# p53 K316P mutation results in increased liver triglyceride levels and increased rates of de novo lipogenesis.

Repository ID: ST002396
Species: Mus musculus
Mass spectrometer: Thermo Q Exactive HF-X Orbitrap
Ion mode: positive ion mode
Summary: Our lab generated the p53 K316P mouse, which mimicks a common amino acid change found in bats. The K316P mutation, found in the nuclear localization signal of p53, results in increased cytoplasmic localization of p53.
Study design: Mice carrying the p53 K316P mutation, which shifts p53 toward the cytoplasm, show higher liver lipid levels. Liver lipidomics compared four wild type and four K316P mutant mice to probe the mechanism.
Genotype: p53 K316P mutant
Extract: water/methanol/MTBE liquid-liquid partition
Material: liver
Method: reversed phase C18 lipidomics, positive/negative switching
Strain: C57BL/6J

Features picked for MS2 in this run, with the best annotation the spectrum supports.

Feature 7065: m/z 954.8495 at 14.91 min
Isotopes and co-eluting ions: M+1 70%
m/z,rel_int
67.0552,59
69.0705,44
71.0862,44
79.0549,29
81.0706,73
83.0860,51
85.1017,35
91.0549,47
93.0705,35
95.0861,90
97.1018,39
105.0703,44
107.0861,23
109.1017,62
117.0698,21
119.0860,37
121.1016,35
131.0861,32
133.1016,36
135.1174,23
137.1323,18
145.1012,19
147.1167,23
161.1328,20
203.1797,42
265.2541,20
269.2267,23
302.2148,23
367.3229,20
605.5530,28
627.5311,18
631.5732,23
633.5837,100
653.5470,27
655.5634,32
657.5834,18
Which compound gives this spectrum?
Likely formula C61H108O6 ([M+NH4]+, ion C61H112NO6+). Confidence 0.95.
Annotated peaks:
- 657.5834: C43H77O4+
- 633.5837: C41H77O4+
- 605.5530: C39H73O4+
- 367.3229: C23H43O3+
- 269.2267: C20H29+
- 265.2541: C18H33O+
- 203.1797: C15H23+
- 161.1328: C12H17+
- 147.1167: C11H15+
- 145.1012: C11H13+
- 137.1323: C10H17+
- 135.1174: C10H15+
- 133.1016: C10H13+
- 131.0861: C10H11+
- 121.1016: C9H13+
- 119.0860: C9H11+
- 117.0698: C9H9+
- 109.1017: C8H13+
- 107.0861: C8H11+
- 105.0703: C8H9+
- 97.1018: C7H13+
- 95.0861: C7H11+
- 93.0705: C7H9+
- 91.0549: C7H7+
- 85.1017: C6H13+
- 83.0860: C6H11+
- 81.0706: C6H9+
- 79.0549: C6H7+
- 71.0862: C5H11+
- 69.0705: C5H9+
- 67.0552: C5H7+

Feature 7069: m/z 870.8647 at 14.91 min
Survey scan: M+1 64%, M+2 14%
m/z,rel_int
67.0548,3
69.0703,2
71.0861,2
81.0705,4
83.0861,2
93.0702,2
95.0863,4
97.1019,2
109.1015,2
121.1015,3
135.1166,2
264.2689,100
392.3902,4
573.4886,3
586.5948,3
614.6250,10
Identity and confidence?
Likely formula C58H111NO3 ([M+H]+, ion C58H112NO3+). Confidence 0.96.
Annotated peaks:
- 614.6250: C42H80NO+
- 392.3902: C26H50NO+
- 264.2689: C18H34N+
- 95.0863: C7H11+

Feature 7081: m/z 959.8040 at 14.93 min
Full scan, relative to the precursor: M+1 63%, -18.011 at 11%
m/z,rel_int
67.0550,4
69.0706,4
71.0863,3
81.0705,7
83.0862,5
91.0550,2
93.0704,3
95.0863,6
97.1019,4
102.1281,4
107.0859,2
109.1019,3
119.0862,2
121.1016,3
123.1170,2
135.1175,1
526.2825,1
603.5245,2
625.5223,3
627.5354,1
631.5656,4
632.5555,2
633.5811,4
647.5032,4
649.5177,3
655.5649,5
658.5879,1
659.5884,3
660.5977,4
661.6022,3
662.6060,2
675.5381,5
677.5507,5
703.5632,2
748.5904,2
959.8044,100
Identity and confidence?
Best ion formula, uncertain: C61H108NaO6+.
Annotated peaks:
- 959.8044: precursor
- 655.5649: C41H76NaO4+
- 649.5177: C41H70NaO4+
- 647.5032: C41H68NaO4+
- 633.5811: C39H78NaO4+
- 632.5555: C44H72O2+•
- 631.5656: C39H76NaO4+
- 625.5223: C41H69O4+
- 135.1175: C10H15+
- 123.1170: C9H15+
- 121.1016: C9H13+
- 119.0862: C9H11+
- 109.1019: C8H13+
- 107.0859: C8H11+
- 97.1019: C7H13+
- 95.0863: C7H11+
- 93.0704: C7H9+
- 91.0550: C7H7+
- 83.0862: C6H11+
- 81.0705: C6H9+
- 71.0863: C5H11+
- 69.0706: C5H9+
- 67.0550: C5H7+

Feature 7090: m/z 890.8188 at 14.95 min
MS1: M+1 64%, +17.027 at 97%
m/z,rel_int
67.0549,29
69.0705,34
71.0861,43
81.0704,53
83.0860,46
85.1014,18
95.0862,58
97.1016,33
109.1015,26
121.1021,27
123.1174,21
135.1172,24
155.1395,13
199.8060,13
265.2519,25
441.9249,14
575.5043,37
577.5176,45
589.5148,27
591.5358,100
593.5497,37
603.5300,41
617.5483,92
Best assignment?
Lipid: TG 53:2 (C56H104O6, [M+NH4]+).
Annotated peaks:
- 591.5358: C38H71O4+
- 575.5043: C37H67O4+
- 135.1172: C10H15+
- 123.1174: C9H15+
- 121.1021: C9H13+
- 109.1015: C8H13+
- 97.1016: C7H13+
- 95.0862: C7H11+
- 85.1014: C6H13+
- 83.0860: C6H11+
- 81.0704: C6H9+
- 71.0861: C5H11+
- 69.0705: C5H9+
- 67.0549: C5H7+

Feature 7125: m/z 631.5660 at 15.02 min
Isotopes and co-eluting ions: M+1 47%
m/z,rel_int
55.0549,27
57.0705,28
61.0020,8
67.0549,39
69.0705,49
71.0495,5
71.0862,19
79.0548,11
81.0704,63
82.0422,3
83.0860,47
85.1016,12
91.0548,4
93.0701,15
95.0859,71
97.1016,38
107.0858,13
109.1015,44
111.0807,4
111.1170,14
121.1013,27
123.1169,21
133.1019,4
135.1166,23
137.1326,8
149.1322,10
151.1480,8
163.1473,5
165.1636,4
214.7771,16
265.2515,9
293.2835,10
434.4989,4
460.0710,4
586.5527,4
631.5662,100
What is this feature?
Best ion formula, uncertain: C41H75O4+.
Annotated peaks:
- 631.5662: precursor
- 165.1636: C12H21+
- 151.1480: C11H19+
- 149.1322: C11H17+
- 137.1326: C10H17+
- 135.1166: C10H15+
- 133.1019: C10H13+
- 123.1169: C9H15+
- 121.1013: C9H13+
- 111.1170: C8H15+
- 111.0807: C7H11O+
- 109.1015: C8H13+
- 107.0858: C8H11+
- 97.1016: C7H13+
- 95.0859: C7H11+
- 93.0701: C7H9+
- 91.0548: C7H7+
- 85.1016: C6H13+
- 83.0860: C6H11+
- 81.0704: C6H9+
- 79.0548: C6H7+
- 71.0862: C5H11+
- 71.0495: C4H7O+
- 69.0705: C5H9+
- 67.0549: C5H7+
- 57.0705: C4H9+
- 55.0549: C4H7+

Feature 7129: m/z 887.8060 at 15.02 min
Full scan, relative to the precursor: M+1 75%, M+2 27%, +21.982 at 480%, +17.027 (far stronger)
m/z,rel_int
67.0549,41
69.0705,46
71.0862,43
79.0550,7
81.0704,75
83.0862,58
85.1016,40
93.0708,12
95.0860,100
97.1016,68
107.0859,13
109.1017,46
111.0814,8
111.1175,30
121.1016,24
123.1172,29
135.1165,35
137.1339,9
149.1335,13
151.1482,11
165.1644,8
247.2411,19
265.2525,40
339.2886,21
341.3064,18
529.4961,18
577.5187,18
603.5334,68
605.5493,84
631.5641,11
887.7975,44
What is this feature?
Likely formula C57H106O6 ([M+H]+, ion C57H107O6+). Confidence 0.92.
Annotated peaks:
- 341.3064: C21H41O3+
- 165.1644: C12H21+
- 151.1482: C11H19+
- 149.1335: C11H17+
- 137.1339: C10H17+
- 135.1165: C10H15+
- 123.1172: C9H15+
- 121.1016: C9H13+
- 111.1175: C8H15+
- 111.0814: C7H11O+
- 109.1017: C8H13+
- 107.0859: C8H11+
- 97.1016: C7H13+
- 95.0860: C7H11+
- 93.0708: C7H9+
- 85.1016: C6H13+
- 83.0862: C6H11+
- 81.0704: C6H9+
- 79.0550: C6H7+
- 71.0862: C5H11+
- 69.0705: C5H9+
- 67.0549: C5H7+

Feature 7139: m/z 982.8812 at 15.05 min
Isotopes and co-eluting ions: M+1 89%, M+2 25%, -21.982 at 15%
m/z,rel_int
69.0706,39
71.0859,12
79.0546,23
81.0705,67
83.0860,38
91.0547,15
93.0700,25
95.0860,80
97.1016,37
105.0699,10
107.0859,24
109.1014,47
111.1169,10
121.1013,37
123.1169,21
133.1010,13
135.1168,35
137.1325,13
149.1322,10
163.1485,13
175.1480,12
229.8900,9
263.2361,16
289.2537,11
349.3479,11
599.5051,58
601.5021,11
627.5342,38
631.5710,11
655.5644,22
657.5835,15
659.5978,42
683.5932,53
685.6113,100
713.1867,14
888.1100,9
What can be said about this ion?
[M+NH4]+ of TG 60:5, C63H112O6 (rule-based lipid annotation). Only the total of carbons and double bonds is known.
Annotated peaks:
- 659.5978: C43H79O4+
- 657.5835: C43H77O4+
- 631.5710: C41H75O4+
- 599.5051: C39H67O4+
- 349.3479: C24H45O+
- 289.2537: C20H33O+
- 175.1480: C13H19+
- 163.1485: C12H19+
- 149.1322: C11H17+
- 137.1325: C10H17+
- 135.1168: C10H15+
- 133.1010: C10H13+
- 123.1169: C9H15+
- 121.1013: C9H13+
- 111.1169: C8H15+
- 109.1014: C8H13+
- 107.0859: C8H11+
- 105.0699: C8H9+
- 97.1016: C7H13+
- 95.0860: C7H11+
- 93.0700: C7H9+
- 91.0547: C7H7+
- 83.0860: C6H11+
- 81.0705: C6H9+
- 79.0546: C6H7+
- 71.0859: C5H11+
- 69.0706: C5H9+

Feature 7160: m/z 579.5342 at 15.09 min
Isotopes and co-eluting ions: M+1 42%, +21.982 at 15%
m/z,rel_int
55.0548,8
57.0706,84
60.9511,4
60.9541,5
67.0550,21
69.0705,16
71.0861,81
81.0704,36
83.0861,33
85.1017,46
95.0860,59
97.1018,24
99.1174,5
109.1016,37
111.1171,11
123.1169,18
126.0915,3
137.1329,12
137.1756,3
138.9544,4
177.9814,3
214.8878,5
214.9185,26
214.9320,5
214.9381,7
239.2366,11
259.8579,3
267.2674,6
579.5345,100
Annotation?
The ion is C37H71O4+. Confidence 1.00.
Annotated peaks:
- 579.5345: precursor
- 137.1329: C10H17+
- 123.1169: C9H15+
- 111.1171: C8H15+
- 109.1016: C8H13+
- 99.1174: C7H15+
- 97.1018: C7H13+
- 95.0860: C7H11+
- 85.1017: C6H13+
- 83.0861: C6H11+
- 81.0704: C6H9+
- 71.0861: C5H11+
- 69.0705: C5H9+
- 67.0550: C5H7+
- 57.0706: C4H9+
- 55.0548: C4H7+

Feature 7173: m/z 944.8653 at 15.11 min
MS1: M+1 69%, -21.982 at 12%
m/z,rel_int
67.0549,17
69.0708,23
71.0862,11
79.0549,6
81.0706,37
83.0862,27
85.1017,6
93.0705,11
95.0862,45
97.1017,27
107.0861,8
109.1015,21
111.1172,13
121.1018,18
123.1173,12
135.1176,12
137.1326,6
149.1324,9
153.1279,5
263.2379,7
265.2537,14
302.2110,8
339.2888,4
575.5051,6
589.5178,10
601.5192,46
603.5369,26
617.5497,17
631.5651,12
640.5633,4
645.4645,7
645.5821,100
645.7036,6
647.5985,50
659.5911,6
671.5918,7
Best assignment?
Level 3: TG 57:3 | C60H110O6 | [M+NH4]+.
Annotated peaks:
- 647.5985: C42H79O4+
- 645.5821: C42H77O4+
- 603.5369: C39H71O4+
- 601.5192: C39H69O4+
- 575.5051: C37H67O4+
- 265.2537: C18H33O+
- 263.2379: C18H31O+
- 153.1279: C10H17O+
- 149.1324: C11H17+
- 137.1326: C10H17+
- 135.1176: C10H15+
- 123.1173: C9H15+
- 121.1018: C9H13+
- 111.1172: C8H15+
- 109.1015: C8H13+
- 107.0861: C8H11+
- 97.1017: C7H13+
- 95.0862: C7H11+
- 93.0705: C7H9+
- 85.1017: C6H13+
- 83.0862: C6H11+
- 81.0706: C6H9+
- 79.0549: C6H7+
- 71.0862: C5H11+
- 69.0708: C5H9+
- 67.0549: C5H7+

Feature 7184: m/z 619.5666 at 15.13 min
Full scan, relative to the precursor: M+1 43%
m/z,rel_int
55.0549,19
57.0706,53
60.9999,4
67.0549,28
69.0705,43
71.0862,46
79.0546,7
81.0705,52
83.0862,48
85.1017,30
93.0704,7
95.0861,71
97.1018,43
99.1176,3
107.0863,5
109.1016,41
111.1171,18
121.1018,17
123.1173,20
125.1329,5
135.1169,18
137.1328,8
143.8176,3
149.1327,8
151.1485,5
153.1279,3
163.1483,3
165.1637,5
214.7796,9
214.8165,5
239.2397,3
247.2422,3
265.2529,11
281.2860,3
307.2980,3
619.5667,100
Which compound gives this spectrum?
The ion is C40H75O4+. Likely class: Glycerolipids. Confidence 0.96.
Annotated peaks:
- 619.5667: precursor
- 281.2860: C19H37O+
- 265.2529: C18H33O+
- 165.1637: C12H21+
- 151.1485: C11H19+
- 149.1327: C11H17+
- 137.1328: C10H17+
- 135.1169: C10H15+
- 125.1329: C9H17+
- 123.1173: C9H15+
- 121.1018: C9H13+
- 111.1171: C8H15+
- 109.1016: C8H13+
- 107.0863: C8H11+
- 99.1176: C7H15+
- 97.1018: C7H13+
- 95.0861: C7H11+
- 93.0704: C7H9+
- 85.1017: C6H13+
- 83.0862: C6H11+
- 81.0705: C6H9+
- 79.0546: C6H7+
- 71.0862: C5H11+
- 69.0705: C5H9+
- 67.0549: C5H7+
- 57.0706: C4H9+
- 55.0549: C4H7+

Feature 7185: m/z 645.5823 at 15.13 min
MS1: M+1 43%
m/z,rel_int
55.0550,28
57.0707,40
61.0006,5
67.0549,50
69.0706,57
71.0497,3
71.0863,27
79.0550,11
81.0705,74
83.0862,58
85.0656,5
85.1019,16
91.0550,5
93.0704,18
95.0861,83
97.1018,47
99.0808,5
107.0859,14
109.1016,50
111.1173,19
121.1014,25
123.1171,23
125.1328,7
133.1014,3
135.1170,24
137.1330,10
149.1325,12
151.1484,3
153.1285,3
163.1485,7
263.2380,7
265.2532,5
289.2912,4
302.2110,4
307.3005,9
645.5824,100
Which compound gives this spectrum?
The ion is C42H77O4+. Confidence 0.92. Possibly an in-source product of 7173.
Annotated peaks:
- 645.5824: precursor
- 307.3005: C21H39O+
- 289.2912: C21H37+
- 265.2532: C18H33O+
- 263.2380: C18H31O+
- 163.1485: C12H19+
- 149.1325: C11H17+
- 137.1330: C10H17+
- 135.1170: C10H15+
- 125.1328: C9H17+
- 123.1171: C9H15+
- 121.1014: C9H13+
- 111.1173: C8H15+
- 109.1016: C8H13+
- 107.0859: C8H11+
- 99.0808: C6H11O+
- 97.1018: C7H13+
- 95.0861: C7H11+
- 93.0704: C7H9+
- 91.0550: C7H7+
- 85.1019: C6H13+
- 85.0656: C5H9O+
- 83.0862: C6H11+
- 81.0705: C6H9+
- 79.0550: C6H7+
- 71.0863: C5H11+
- 71.0497: C4H7O+
- 69.0706: C5H9+
- 67.0549: C5H7+
- 57.0707: C4H9+
- 55.0550: C4H7+

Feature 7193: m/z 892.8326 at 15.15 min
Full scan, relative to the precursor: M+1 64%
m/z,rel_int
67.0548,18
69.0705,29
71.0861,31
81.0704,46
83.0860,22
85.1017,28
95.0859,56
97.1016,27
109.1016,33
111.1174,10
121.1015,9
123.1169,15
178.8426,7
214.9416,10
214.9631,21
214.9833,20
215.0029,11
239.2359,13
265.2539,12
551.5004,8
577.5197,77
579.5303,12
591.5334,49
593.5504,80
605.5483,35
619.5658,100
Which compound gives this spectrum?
Lipid: TG 53:1 (C56H106O6, [M+NH4]+).
Annotated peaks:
- 619.5658: C40H75O4+
- 593.5504: C38H73O4+
- 577.5197: C37H69O4+
- 265.2539: C18H33O+
- 123.1169: C9H15+
- 121.1015: C9H13+
- 111.1174: C8H15+
- 109.1016: C8H13+
- 97.1016: C7H13+
- 95.0859: C7H11+
- 85.1017: C6H13+
- 83.0860: C6H11+
- 81.0704: C6H9+
- 71.0861: C5H11+
- 69.0705: C5H9+
- 67.0548: C5H7+

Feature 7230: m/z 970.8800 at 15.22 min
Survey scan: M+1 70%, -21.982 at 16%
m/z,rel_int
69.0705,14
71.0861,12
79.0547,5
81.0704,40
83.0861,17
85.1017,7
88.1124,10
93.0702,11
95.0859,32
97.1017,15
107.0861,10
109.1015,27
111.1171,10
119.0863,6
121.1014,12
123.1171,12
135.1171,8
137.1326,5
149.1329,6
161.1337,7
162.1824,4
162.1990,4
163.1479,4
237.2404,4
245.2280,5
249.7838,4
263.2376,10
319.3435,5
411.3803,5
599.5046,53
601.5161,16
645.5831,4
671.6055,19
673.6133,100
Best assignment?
The ion is C62H116NO6+. Confidence 1.00.
Annotated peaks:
- 673.6133: C44H81O4+
- 645.5831: C42H77O4+
- 599.5046: C39H67O4+
- 263.2376: C18H31O+
- 245.2280: C18H29+
- 161.1337: C12H17+
- 149.1329: C11H17+
- 137.1326: C10H17+
- 135.1171: C10H15+
- 123.1171: C9H15+
- 121.1014: C9H13+
- 119.0863: C9H11+
- 111.1171: C8H15+
- 109.1015: C8H13+
- 107.0861: C8H11+
- 97.1017: C7H13+
- 95.0859: C7H11+
- 93.0702: C7H9+
- 85.1017: C6H13+
- 83.0861: C6H11+
- 81.0704: C6H9+
- 79.0547: C6H7+
- 71.0861: C5H11+
- 69.0705: C5H9+

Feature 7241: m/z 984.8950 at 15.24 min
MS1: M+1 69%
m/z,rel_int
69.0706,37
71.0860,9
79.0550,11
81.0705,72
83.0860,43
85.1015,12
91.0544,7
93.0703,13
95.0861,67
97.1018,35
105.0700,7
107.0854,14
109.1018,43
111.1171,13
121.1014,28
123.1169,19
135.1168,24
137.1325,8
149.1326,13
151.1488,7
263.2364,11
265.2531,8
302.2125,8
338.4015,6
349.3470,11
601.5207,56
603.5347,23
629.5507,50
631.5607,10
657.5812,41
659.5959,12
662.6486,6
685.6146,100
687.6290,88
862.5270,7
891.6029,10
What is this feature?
[M+NH4]+ of TG 60:4, C63H114O6 (rule-based lipid annotation).
Annotated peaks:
- 687.6290: C45H83O4+
- 685.6146: C45H81O4+
- 662.6486: C43H84NO3+
- 629.5507: C41H73O4+
- 603.5347: C39H71O4+
- 601.5207: C39H69O4+
- 349.3470: C24H45O+
- 302.2125: C19H28NO2+
- 265.2531: C18H33O+
- 151.1488: C11H19+
- 149.1326: C11H17+
- 137.1325: C10H17+
- 135.1168: C10H15+
- 123.1169: C9H15+
- 121.1014: C9H13+
- 111.1171: C8H15+
- 109.1018: C8H13+
- 107.0854: C8H11+
- 105.0700: C8H9+
- 97.1018: C7H13+
- 95.0861: C7H11+
- 93.0703: C7H9+
- 91.0544: C7H7+
- 85.1015: C6H13+
- 83.0860: C6H11+
- 81.0705: C6H9+
- 79.0550: C6H7+
- 71.0860: C5H11+
- 69.0706: C5H9+

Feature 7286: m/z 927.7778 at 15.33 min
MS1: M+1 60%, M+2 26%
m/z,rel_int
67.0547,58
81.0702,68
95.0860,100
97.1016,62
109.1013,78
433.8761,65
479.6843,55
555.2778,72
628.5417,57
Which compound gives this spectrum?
Best ion formula, uncertain: C57H108KO6+.
Annotated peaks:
- 109.1013: C8H13+
- 97.1016: C7H13+
- 95.0860: C7H11+
- 81.0702: C6H9+
- 67.0547: C5H7+

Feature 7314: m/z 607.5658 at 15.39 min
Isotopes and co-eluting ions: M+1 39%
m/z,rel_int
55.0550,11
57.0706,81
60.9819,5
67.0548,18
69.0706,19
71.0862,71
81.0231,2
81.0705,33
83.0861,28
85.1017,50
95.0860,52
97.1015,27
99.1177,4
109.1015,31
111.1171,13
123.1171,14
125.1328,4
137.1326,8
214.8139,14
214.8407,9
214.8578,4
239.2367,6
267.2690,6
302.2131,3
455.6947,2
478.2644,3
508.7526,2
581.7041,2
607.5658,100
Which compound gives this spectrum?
The ion is C39H75O4+. Confidence 1.00.
Annotated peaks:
- 607.5658: precursor
- 267.2690: C18H35O+
- 137.1326: C10H17+
- 125.1328: C9H17+
- 123.1171: C9H15+
- 111.1171: C8H15+
- 109.1015: C8H13+
- 99.1177: C7H15+
- 97.1015: C7H13+
- 95.0860: C7H11+
- 85.1017: C6H13+
- 83.0861: C6H11+
- 81.0705: C6H9+
- 71.0862: C5H11+
- 69.0706: C5H9+
- 67.0548: C5H7+
- 57.0706: C4H9+
- 55.0550: C4H7+

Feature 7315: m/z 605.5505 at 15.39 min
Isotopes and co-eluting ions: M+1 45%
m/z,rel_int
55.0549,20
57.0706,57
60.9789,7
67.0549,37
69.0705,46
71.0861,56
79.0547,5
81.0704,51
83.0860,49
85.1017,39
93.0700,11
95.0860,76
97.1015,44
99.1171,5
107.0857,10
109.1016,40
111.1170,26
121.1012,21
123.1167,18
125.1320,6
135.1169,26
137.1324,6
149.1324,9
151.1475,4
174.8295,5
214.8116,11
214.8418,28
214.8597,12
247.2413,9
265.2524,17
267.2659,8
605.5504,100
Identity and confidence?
Likely formula C39H74O5 ([M+H-H2O]+, ion C39H73O4+). Confidence 0.95.
Annotated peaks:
- 605.5504: precursor
- 149.1324: C11H17+
- 137.1324: C10H17+
- 135.1169: C10H15+
- 125.1320: C9H17+
- 123.1167: C9H15+
- 121.1012: C9H13+
- 111.1170: C8H15+
- 109.1016: C8H13+
- 107.0857: C8H11+
- 99.1171: C7H15+
- 97.1015: C7H13+
- 95.0860: C7H11+
- 93.0700: C7H9+
- 85.1017: C6H13+
- 83.0860: C6H11+
- 81.0704: C6H9+
- 79.0547: C6H7+
- 71.0861: C5H11+
- 69.0705: C5H9+
- 67.0549: C5H7+
- 57.0706: C4H9+
- 55.0549: C4H7+

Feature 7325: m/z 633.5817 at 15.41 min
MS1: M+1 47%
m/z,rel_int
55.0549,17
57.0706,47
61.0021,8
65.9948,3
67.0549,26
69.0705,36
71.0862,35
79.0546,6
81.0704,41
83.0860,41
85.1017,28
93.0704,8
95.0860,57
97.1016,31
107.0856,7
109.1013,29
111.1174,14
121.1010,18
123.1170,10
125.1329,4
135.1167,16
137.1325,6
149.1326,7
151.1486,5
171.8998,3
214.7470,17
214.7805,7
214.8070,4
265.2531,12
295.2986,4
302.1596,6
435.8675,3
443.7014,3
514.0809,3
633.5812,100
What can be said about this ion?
The ion is C41H77O4+. Confidence 0.93.
Annotated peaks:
- 633.5812: precursor
- 265.2531: C18H33O+
- 151.1486: C11H19+
- 149.1326: C11H17+
- 137.1325: C10H17+
- 135.1167: C10H15+
- 125.1329: C9H17+
- 123.1170: C9H15+
- 121.1010: C9H13+
- 111.1174: C8H15+
- 109.1013: C8H13+
- 107.0856: C8H11+
- 97.1016: C7H13+
- 95.0860: C7H11+
- 93.0704: C7H9+
- 85.1017: C6H13+
- 83.0860: C6H11+
- 81.0704: C6H9+
- 79.0546: C6H7+
- 71.0862: C5H11+
- 69.0705: C5H9+
- 67.0549: C5H7+
- 57.0706: C4H9+
- 55.0549: C4H7+
